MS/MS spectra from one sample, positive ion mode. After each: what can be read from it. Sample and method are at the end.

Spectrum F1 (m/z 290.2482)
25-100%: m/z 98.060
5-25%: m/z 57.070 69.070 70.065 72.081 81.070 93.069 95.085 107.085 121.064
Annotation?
Ion C19H32NO+, likely [M+H]+ of C19H31NO; structure open. tR 14.0 min.
Structure candidates for C19H31NO [M+H]+, most likely first: CC(C)=CCCC(C)CC=CC(C)=CC(=O)N1CCCC1 (in silico), p=0.14 | CC(C)=CCCC(C)=CCCC(C)=CCN1CCCC1=O, p=0.08 | not listed, p=0.78
Assigned peaks: 57.070 = C4H9+ | 69.070 = C5H9+ | 70.065 = C4H8N+ | 72.081 = C4H10N+ | 81.070 = C6H9+ | 93.069 = C7H9+ | 95.085 = C7H11+ | 98.060 = C5H8NO+ | 107.085 = C8H11+ | 121.064 = C8H9O+

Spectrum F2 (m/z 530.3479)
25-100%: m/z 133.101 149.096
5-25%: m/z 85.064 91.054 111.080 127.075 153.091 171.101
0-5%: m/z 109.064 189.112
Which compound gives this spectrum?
Ion formula C31H48NO6+; adduct and structure open. Class: Benzene and substituted derivatives. tR 14.0 min.
Assigned peaks: 85.064 = C5H9O+ | 91.054 = C7H7+ | 109.064 = C7H9O+ | 111.080 = C7H11O+ | 127.075 = C7H11O2+ | 133.101 = C10H13+ | 149.096 = C10H13O+ | 153.091 = C9H13O2+ | 171.101 = C9H15O3+ | 189.112 = C9H17O4+

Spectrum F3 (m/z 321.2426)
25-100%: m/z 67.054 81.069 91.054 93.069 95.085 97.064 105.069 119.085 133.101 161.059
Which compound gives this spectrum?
Ion formula C20H33O3+; adduct and structure open. tR 13.9 min.
Assigned peaks: 67.054 = C5H7+ | 81.069 = C6H9+ | 91.054 = C7H7+ | 93.069 = C7H9+ | 95.085 = C7H11+ | 97.064 = C6H9O+ | 105.069 = C8H9+ | 119.085 = C9H11+ | 133.101 = C10H13+ | 161.059 = C10H9O2+

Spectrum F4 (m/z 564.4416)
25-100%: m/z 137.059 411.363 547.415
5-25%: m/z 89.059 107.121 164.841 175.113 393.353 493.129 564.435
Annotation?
Ion formula probably C37H58NO3+. tR 14.1 min.
Assigned peaks: 137.059 = C8H9O2+ | 411.363 = C29H47O+ | 547.415 = C37H55O3+ (NH3 lost) | 564.435 = C37H58NO3+ (precursor)

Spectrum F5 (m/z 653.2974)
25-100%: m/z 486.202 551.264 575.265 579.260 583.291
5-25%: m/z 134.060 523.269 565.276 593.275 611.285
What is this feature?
Ion C37H41N4O7+, likely [M+H]+ of C37H40N4O7; structure open. Class: Tetrapyrroles and derivatives. tR 14.0 min.
Assigned peaks: 134.060 = C8H8NO+ | 551.264 = C33H35N4O4+ | 575.265 = C35H35N4O4+ (C2H6O3 lost) | 583.291 = C34H39N4O5+ (C3H2O2 lost) | 593.275 = C35H37N4O5+ (C2H4O2 lost) | 611.285 = C35H39N4O6+ (C2H2O lost)

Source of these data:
Organism or sample type: Piper nigrum
Method: Orbitrap ID-X, LC-MS/MS
Data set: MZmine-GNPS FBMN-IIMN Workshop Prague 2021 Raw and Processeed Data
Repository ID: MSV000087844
